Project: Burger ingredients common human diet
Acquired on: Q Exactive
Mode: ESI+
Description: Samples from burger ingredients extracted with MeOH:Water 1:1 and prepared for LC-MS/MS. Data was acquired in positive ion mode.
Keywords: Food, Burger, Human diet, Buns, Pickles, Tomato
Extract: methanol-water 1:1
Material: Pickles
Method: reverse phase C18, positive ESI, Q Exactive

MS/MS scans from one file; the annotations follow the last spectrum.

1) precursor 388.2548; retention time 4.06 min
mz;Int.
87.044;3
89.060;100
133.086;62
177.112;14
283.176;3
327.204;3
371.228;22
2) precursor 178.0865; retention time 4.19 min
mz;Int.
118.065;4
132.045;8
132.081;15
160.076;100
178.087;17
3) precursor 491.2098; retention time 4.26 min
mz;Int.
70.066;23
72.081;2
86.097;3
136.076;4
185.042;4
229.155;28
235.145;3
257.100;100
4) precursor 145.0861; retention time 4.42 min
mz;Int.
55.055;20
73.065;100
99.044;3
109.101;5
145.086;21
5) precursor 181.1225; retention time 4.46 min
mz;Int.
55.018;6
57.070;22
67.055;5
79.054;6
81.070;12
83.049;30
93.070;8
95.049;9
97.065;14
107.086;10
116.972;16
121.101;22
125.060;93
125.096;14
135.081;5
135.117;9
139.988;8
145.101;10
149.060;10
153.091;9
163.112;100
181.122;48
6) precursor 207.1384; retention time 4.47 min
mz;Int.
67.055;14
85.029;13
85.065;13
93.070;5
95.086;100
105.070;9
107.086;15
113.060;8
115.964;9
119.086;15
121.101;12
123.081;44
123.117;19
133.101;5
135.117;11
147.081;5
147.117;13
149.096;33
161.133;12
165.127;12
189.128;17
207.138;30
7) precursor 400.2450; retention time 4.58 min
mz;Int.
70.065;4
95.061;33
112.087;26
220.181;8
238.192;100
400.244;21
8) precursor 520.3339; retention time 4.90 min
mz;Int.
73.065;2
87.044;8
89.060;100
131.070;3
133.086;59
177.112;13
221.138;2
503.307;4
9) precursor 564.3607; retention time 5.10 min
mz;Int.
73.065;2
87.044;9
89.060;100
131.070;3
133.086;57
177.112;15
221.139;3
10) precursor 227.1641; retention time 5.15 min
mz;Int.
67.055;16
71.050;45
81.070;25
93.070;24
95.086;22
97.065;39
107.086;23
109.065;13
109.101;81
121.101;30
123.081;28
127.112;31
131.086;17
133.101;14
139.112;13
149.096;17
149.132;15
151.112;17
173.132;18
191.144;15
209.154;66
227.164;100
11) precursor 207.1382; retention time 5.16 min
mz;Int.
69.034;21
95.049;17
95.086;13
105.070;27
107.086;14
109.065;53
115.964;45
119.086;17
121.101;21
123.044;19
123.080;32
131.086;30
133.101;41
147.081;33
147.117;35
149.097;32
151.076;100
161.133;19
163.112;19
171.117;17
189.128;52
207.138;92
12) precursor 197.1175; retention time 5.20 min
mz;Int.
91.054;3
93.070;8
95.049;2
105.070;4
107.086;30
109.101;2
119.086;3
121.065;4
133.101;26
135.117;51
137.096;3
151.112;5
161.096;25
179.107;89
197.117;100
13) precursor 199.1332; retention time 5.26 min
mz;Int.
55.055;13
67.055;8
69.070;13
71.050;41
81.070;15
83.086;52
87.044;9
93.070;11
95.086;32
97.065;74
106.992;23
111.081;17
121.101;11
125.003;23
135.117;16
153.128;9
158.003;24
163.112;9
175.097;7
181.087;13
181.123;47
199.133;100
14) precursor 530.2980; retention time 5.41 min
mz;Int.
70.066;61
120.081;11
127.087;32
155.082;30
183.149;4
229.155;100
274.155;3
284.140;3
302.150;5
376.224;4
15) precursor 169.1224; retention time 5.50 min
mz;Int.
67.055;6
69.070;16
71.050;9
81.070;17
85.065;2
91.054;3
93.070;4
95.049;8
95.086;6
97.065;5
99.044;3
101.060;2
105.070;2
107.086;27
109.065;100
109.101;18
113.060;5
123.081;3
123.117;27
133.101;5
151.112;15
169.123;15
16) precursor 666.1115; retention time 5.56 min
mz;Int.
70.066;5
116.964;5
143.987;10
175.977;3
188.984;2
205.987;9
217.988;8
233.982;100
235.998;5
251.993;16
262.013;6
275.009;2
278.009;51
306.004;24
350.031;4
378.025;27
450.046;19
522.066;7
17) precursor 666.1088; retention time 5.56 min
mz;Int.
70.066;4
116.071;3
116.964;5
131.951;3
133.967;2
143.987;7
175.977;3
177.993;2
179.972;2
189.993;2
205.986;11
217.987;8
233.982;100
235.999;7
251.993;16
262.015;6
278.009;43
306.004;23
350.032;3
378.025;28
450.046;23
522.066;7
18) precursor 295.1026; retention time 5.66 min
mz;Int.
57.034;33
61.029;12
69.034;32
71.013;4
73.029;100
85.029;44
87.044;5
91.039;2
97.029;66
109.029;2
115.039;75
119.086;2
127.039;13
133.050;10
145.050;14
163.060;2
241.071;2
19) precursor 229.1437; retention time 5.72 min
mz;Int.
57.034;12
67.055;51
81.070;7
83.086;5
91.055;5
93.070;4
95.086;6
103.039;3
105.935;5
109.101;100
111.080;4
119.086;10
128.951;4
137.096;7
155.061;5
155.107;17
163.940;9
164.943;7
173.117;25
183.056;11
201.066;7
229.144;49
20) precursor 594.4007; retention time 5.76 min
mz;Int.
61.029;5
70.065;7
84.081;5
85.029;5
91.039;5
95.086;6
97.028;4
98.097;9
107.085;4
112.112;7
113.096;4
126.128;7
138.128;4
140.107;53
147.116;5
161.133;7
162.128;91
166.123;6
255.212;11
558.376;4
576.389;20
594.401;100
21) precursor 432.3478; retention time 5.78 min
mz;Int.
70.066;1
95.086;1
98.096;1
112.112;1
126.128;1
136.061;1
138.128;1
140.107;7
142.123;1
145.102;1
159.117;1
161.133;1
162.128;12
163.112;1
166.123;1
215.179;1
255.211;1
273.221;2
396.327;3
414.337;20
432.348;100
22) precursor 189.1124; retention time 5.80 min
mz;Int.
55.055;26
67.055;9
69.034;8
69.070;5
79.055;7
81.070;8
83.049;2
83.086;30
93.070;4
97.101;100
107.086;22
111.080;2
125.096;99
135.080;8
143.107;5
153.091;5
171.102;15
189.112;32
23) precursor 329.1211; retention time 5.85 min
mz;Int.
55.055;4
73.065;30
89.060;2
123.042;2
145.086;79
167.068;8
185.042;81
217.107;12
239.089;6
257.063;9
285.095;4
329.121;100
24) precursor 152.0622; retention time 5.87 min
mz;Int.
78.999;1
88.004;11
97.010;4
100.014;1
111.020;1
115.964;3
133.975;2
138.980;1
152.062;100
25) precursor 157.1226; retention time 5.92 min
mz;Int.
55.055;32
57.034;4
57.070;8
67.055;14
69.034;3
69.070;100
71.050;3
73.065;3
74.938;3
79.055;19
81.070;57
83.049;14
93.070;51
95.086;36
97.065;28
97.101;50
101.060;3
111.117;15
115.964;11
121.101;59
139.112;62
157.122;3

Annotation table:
1 (388.2548): [M+NH4]+ of C16H34O9: Octaethylene glycol, OCCOCCOCCOCCOCCOCCOCCOCCO. Class: Organooxygen compounds.
Ranked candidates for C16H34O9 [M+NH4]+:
  Octaethylene glycol, OCCOCCOCCOCCOCCOCCOCCOCCO: 91%
  something else: 9%
Fragment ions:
  371.228 C16H35O9+ (loss of NH3)
  177.112 C8H17O4+ (*CCOCCOCCOCCO)
  89.060 C4H9O2+ (*CCOCCO)
2 (178.0865): C10H12NO2+; most likely C10H11NO2 as [M+H]+. No structure assigned.
Ranked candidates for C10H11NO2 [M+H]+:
  3-(2-hydroxyethyl)-1,3-dihydroindol-2-one, O=C1Nc2ccccc2C1CCO: 9%
  3-hydroxy-1,3,4,5-tetrahydro-1-benzazepin-2-one, O=C1Nc2ccccc2CCC1O: 8%
  3a-Hydroxyfuroindoline, OC12CCOC1Nc1ccccc12: 4%
  CC1c2ccccc2NC(=O)C1O (in silico): 3%
  something else: 76%
Fragment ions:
  178.087 C10H12NO2+ precursor
  160.076 C10H10NO+ (loss of H2O)
  132.081 C9H10N+ (loss of CH2O2)
  132.045 C8H6NO+ (loss of C2H6O)
3 (491.2098): No annotation.
4 (145.0861): Composition C7H13O3+; not identified further.
Fragment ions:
  145.086 C7H13O3+ precursor
  73.065 C4H9O+ (loss of C3H4O2)
  55.055 C4H7+ (loss of C3H6O3)
5 (181.1225): C11H17O2+; most likely C11H16O2 as [M+H]+. No structure assigned.
Ranked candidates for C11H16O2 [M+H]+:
  3-methyl-1-(7-oxabicyclo[2.2.1]heptan-2-yl)but-2-en-1-one, CC(C)=CC(=O)C1CC2CCC1O2: 10%
  2,2-dimethyl-5,6,7,8-tetrahydro-3H-chromen-4-one, CC1(C)CC(=O)C2=C(CCCC2)O1: 6%
  CC(C)=CC(=O)CC1CCCC1=O (in silico): 3%
  something else: 81%
Fragment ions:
  181.122 C11H17O2+ precursor
  163.112 C11H15O+ (loss of H2O)
  153.091 C9H13O2+ (loss of C2H4)
  145.101 C11H13+ (loss of 2 H2O)
  135.081 C9H11O+ (loss of C2H6O)
  125.096 C8H13O+ (loss of C3H4O)
  125.060 C7H9O2+ (loss of C4H8)
  107.086 C8H11+ (loss of C3H6O2)
  97.065 C6H9O+ (loss of C5H8O)
  95.049 C6H7O+ (loss of C5H10O)
  93.070 C7H9+ (loss of C4H8O2)
  83.049 C5H7O+ (loss of C6H10O)
  81.070 C6H9+ (loss of C5H8O2)
  79.054 C6H7+ (loss of C5H10O2)
  67.055 C5H7+ (loss of C6H10O2)
  57.070 C4H9+ (loss of C7H8O2)
  55.018 C3H3O+ (loss of C8H14O)
6 (207.1384): Composition C13H19O2+; not identified further.
Fragment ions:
  207.138 C13H19O2+ precursor
  189.128 C13H17O+ (loss of H2O)
  165.127 C11H17O+ (loss of C2H2O)
  161.133 C12H17+ (loss of CH2O2)
  149.096 C10H13O+ (loss of C3H6O)
  147.117 C11H15+ (loss of C2H4O2)
  147.081 C10H11O+ (loss of C3H8O)
  123.117 C9H15+ (loss of C4H4O2)
  123.081 C8H11O+ (loss of C5H8O)
  119.086 C9H11+ (loss of C4H8O2)
  113.060 C6H9O2+ (loss of C7H10)
  107.086 C8H11+ (loss of C5H8O2)
  105.070 C8H9+ (loss of C5H10O2)
  95.086 C7H11+ (loss of C6H8O2)
  93.070 C7H9+ (loss of C6H10O2)
  85.065 C5H9O+ (loss of C8H10O)
  85.029 C4H5O2+ (loss of C9H14)
  67.055 C5H7+ (loss of C8H12O2)
7 (400.2450): C19H34N3O6+; most likely C19H33N3O6 as [M+H]+. No structure assigned.
Ranked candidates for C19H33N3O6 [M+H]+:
  CCCCCCCC(=O)NCCc1cncn1C1OC(CO)C(O)C(O)C1O (in silico): 18%
  something else: 82%
Fragment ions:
  400.244 C19H34N3O6+ precursor
  238.192 C13H24N3O+ (loss of C6H10O5)
  220.181 C13H22N3+ (loss of C6H12O6)
  112.087 C5H10N3+
  95.061 C5H7N2+
  70.065 C4H8N+
8 (520.3339): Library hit: undecaethylene glycol; C22H46O12; [M+NH4]+; C(COCCOCCOCCOCCO)OCCOCCOCCOCCOCCOCCO. Belongs to Organooxygen compounds.
Fragment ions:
  503.307 C22H47O12+ (loss of NH3)
  221.138 C10H21O5+ (*CCOCCOCCOCCOCCO)
  177.112 C8H17O4+ (*CCOCCOCCOCCO)
  131.070 C6H11O3+
  89.060 C4H9O2+ (*CCOCCO)
  87.044 C4H7O2+
  73.065 C4H9O+
9 (564.3607): Putatively dodecaethylene glycol (C24H50O13, [M+NH4]+): OCCOCCOCCOCCOCCOCCOCCOCCOCCOCCOCCOCCO. Class: Organooxygen compounds.
Fragment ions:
  221.139 C10H21O5+ (*CCOCCOCCOCCOCCO)
  177.112 C8H17O4+ (*CCOCCOCCOCCO)
  131.070 C6H11O3+
  89.060 C4H9O2+ (*CCOCCO)
  87.044 C4H7O2+
  73.065 C4H9O+
10 (227.1641): Composition C13H23O3+; not identified further.
Fragment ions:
  227.164 C13H23O3+ precursor
  209.154 C13H21O2+ (loss of H2O)
  191.144 C13H19O+ (loss of 2 H2O)
  173.132 C13H17+ (loss of 3 H2O)
  151.112 C10H15O+ (loss of C3H8O2)
  149.132 C11H17+ (loss of C2H6O3)
  149.096 C10H13O+ (loss of C3H10O2)
  139.112 C9H15O+ (loss of C4H8O2)
  131.086 C10H11+ (loss of C3H12O3)
  127.112 C8H15O+ (loss of C5H8O2)
  123.081 C8H11O+ (loss of C5H12O2)
  109.101 C8H13+ (loss of C5H10O3)
  109.065 C7H9O+ (loss of C6H14O2)
  107.086 C8H11+ (loss of C5H12O3)
  97.065 C6H9O+ (loss of C7H14O2)
  95.086 C7H11+ (loss of C6H12O3)
  93.070 C7H9+ (loss of C6H14O3)
  81.070 C6H9+ (loss of C7H14O3)
  71.050 C4H7O+ (loss of C9H16O2)
  67.055 C5H7+ (loss of C8H16O3)
11 (207.1382): Composition C13H19O2+; not identified further.
Fragment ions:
  207.138 C13H19O2+ precursor
  189.128 C13H17O+ (loss of H2O)
  171.117 C13H15+ (loss of 2 H2O)
  163.112 C11H15O+ (loss of C2H4O)
  161.133 C12H17+ (loss of CH2O2)
  151.076 C9H11O2+ (loss of C4H8)
  149.097 C10H13O+ (loss of C3H6O)
  147.117 C11H15+ (loss of C2H4O2)
  147.081 C10H11O+ (loss of C3H8O)
  131.086 C10H11+ (loss of C3H8O2)
  123.080 C8H11O+ (loss of C5H8O)
  123.044 C7H7O2+ (loss of C6H12)
  119.086 C9H11+ (loss of C4H8O2)
  109.065 C7H9O+ (loss of C6H10O)
  107.086 C8H11+ (loss of C5H8O2)
  105.070 C8H9+ (loss of C5H10O2)
  95.086 C7H11+ (loss of C6H8O2)
  95.049 C6H7O+ (loss of C7H12O)
  69.034 C4H5O+ (loss of C9H14O)
12 (197.1175): [M+H]+ of Loliolide (C11H16O3); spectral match. CC1(C)CC(O)CC2(C)OC(=O)C=C12. Belongs to Organoheterocyclic compounds > Benzofurans.
Fragment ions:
  197.117 C11H17O3+ precursor
  179.107 C11H15O2+ (loss of H2O)
  161.096 C11H13O+ (loss of 2 H2O)
  151.112 C10H15O+ (loss of CH2O2)
  137.096 C9H13O+ (loss of C2H4O2)
  121.065 C8H9O+ (loss of C3H8O2)
  119.086 C9H11+ (loss of C2H6O3)
  109.101 C8H13+ (loss of C3H4O3)
  107.086 C8H11+ (loss of C3H6O3)
  105.070 C8H9+ (loss of C3H8O3)
  95.049 C6H7O+ (loss of C5H10O2)
  93.070 C7H9+ (loss of C4H8O3)
  91.054 C7H7+ (loss of C4H10O3)
13 (199.1332): Composition C11H19O3+; not identified further.
Fragment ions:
  199.133 C11H19O3+ precursor
  181.123 C11H17O2+ (loss of H2O)
  163.112 C11H15O+ (loss of 2 H2O)
  153.128 C10H17O+ (loss of CH2O2)
  111.081 C7H11O+ (loss of C4H8O2)
  97.065 C6H9O+ (loss of C5H10O2)
  95.086 C7H11+ (loss of C4H8O3)
  93.070 C7H9+ (loss of C4H10O3)
  87.044 C4H7O2+ (loss of C7H12O)
  83.086 C6H11+ (loss of C5H8O3)
  81.070 C6H9+ (loss of C5H10O3)
  71.050 C4H7O+ (loss of C7H12O2)
  69.070 C5H9+ (loss of C6H10O3)
  67.055 C5H7+ (loss of C6H12O3)
  55.055 C4H7+ (loss of C7H12O3)
14 (530.2980): C27H40N5O6+; most likely C27H39N5O6 as [M+H]+. No structure assigned. Class: Polypeptides.
Ranked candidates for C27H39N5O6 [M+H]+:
  CCC(C)C(NC(=O)C1CCCN1C(=O)C(Cc1ccccc1)NC(=O)C1CCCN1C(=O)CN)C(=O)O: 49%
  CC(C)CC(NC(=O)C1CCCN1C(=O)C(Cc1ccccc1)NC(=O)C1CCCN1C(=O)CN)C(=O)O: 21%
  something else: 30%
Fragment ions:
  302.150 C16H20N3O3+
  229.155 C11H21N2O3+
  183.149 C10H19N2O+
  155.082 C7H11N2O2+
  127.087 C6H11N2O+
  120.081 C8H10N+
  70.066 C4H8N+
15 (169.1224): Composition C10H17O2+; not identified further.
Fragment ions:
  169.123 C10H17O2+ precursor
  151.112 C10H15O+ (loss of H2O)
  123.117 C9H15+ (loss of CH2O2)
  113.060 C6H9O2+ (loss of C4H8)
  109.101 C8H13+ (loss of C2H4O2)
  109.065 C7H9O+ (loss of C3H8O)
  107.086 C8H11+ (loss of C2H6O2)
  97.065 C6H9O+ (loss of C4H8O)
  95.086 C7H11+ (loss of C3H6O2)
  95.049 C6H7O+ (loss of C4H10O)
  93.070 C7H9+ (loss of C3H8O2)
  81.070 C6H9+ (loss of C4H8O2)
  71.050 C4H7O+ (loss of C6H10O)
  69.070 C5H9+ (loss of C5H8O2)
  67.055 C5H7+ (loss of C5H10O2)
16 (666.1115): Unknown.
17 (666.1088): Not annotated.
18 (295.1026): Composition C11H19O9+; not identified further.
Fragment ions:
  145.050 C6H9O4+ (loss of C5H10O5)
  133.050 C5H9O4+ (loss of C6H10O5)
  127.039 C6H7O3+ (loss of C5H12O6)
  115.039 C5H7O3+ (loss of C6H12O6)
  97.029 C5H5O2+ (loss of C6H14O7)
  87.044 C4H7O2+
  85.029 C4H5O2+
  73.029 C3H5O2+
  71.013 C3H3O2+
  69.034 C4H5O+
  61.029 C2H5O2+
  57.034 C3H5O+
19 (229.1437): C12H21O4+; most likely C12H20O4 as [M+H]+. No structure assigned.
Fragment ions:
  229.144 C12H21O4+ precursor
  173.117 C9H17O3+ (loss of C3H4O)
  155.107 C9H15O2+ (loss of C3H6O2)
  137.096 C9H13O+ (loss of C3H8O3)
  119.086 C9H11+ (loss of C3H10O4)
  111.080 C7H11O+ (loss of C5H10O3)
  109.101 C8H13+ (loss of C4H8O4)
  95.086 C7H11+ (loss of C5H10O4)
  93.070 C7H9+ (loss of C5H12O4)
  91.055 C7H7+ (loss of C5H14O4)
  83.086 C6H11+ (loss of C6H10O4)
  81.070 C6H9+ (loss of C6H12O4)
  67.055 C5H7+ (loss of C7H14O4)
  57.034 C3H5O+ (loss of C9H16O3)
20 (594.4007): Composition C33H56NO8+; not identified further. Class: Steroids and steroid derivatives.
Fragment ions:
  594.401 C33H56NO8+ precursor
  576.389 C33H54NO7+ (loss of H2O)
  255.212 C19H27+
  166.123 C10H16NO+
  162.128 C11H16N+
  161.133 C12H17+
  147.116 C11H15+
  140.107 C8H14NO+
  138.128 C9H16N+
  126.128 C8H16N+
  113.096 C7H13O+
  112.112 C7H14N+
  107.085 C8H11+
  98.097 C6H12N+
  97.028 C5H5O2+
  95.086 C7H11+
  91.039 C3H7O3+
  85.029 C4H5O2+
  84.081 C5H10N+
  70.065 C4H8N+
  61.029 C2H5O2+
21 (432.3478): C27H46NO3+; most likely C27H45NO3 as [M+H]+. No structure assigned. Class: Steroids and steroid derivatives.
Fragment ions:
  432.348 C27H46NO3+ precursor
  414.337 C27H44NO2+ (loss of H2O)
  396.327 C27H42NO+ (loss of 2 H2O)
  273.221 C19H29O+ (loss of C8H17NO2)
  255.211 C19H27+ (loss of C8H19NO3)
  163.112 C11H15O+
  162.128 C11H16N+
  161.133 C12H17+
  140.107 C8H14NO+
  126.128 C8H16N+
  112.112 C7H14N+
  98.096 C6H12N+
  95.086 C7H11+
  70.066 C4H8N+
22 (189.1124): Neutral formula C9H16O4 ([M+H]+); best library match Azelaic acid, SMILES O=C(O)CCCCCCCC(=O)O. Compound class: Lipids and lipid-like molecules > Fatty Acyls.
Fragment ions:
  189.112 C9H17O4+ precursor
  171.102 C9H15O3+ (loss of H2O)
  153.091 C9H13O2+ (loss of 2 H2O)
  143.107 C8H15O2+ (loss of CH2O2)
  135.080 C9H11O+ (loss of 3 H2O)
  125.096 C8H13O+ (loss of CH2O2 + H2O)
  111.080 C7H11O+ (loss of C2H6O3)
  107.086 C8H11+ (loss of CH6O4)
  97.101 C7H13+ (loss of C2H4O4)
  93.070 C7H9+ (loss of C2H8O4)
  83.086 C6H11+ (loss of C3H6O4)
  83.049 C5H7O+ (loss of C4H10O3)
  81.070 C6H9+ (loss of C3H8O4)
  79.055 C6H7+ (loss of C3H10O4)
  69.070 C5H9+ (loss of C4H8O4)
  69.034 C4H5O+ (loss of C5H12O3)
  67.055 C5H7+ (loss of C4H10O4)
  55.055 C4H7+ (loss of C5H10O4)
23 (329.1211): C13H22NaO8+; most likely C13H22O8 as [M+Na]+. No structure assigned.
Fragment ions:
  329.121 C13H22NaO8+ precursor
  285.095 C11H18NaO7+ (loss of C2H4O)
  257.063 C9H14NaO7+ (loss of C4H8O)
  239.089 C10H16NaO5+ (loss of C3H6O3)
  217.107 C10H17O5+ (loss of C3H5NaO3)
  185.042 C6H10NaO5+ (loss of C7H12O3)
  167.068 C7H12NaO3+ (loss of C6H10O5)
  145.086 C7H13O3+ (loss of C6H9NaO5)
  73.065 C4H9O+
  55.055 C4H7+
24 (152.0622): No confident match or formula.
25 (157.1226): Composition C9H17O2+; not identified further. Class: Lactones.
Fragment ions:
  157.122 C9H17O2+ precursor
  139.112 C9H15O+ (loss of H2O)
  111.117 C8H15+ (loss of CH2O2)
  97.101 C7H13+ (loss of C2H4O2)
  97.065 C6H9O+ (loss of C3H8O)
  95.086 C7H11+ (loss of C2H6O2)
  93.070 C7H9+ (loss of C2H8O2)
  83.049 C5H7O+ (loss of C4H10O)
  81.070 C6H9+ (loss of C3H8O2)
  79.055 C6H7+ (loss of C3H10O2)
  69.070 C5H9+ (loss of C4H8O2)
  67.055 C5H7+ (loss of C4H10O2)
  57.070 C4H9+ (loss of C5H8O2)
  55.055 C4H7+ (loss of C5H10O2)
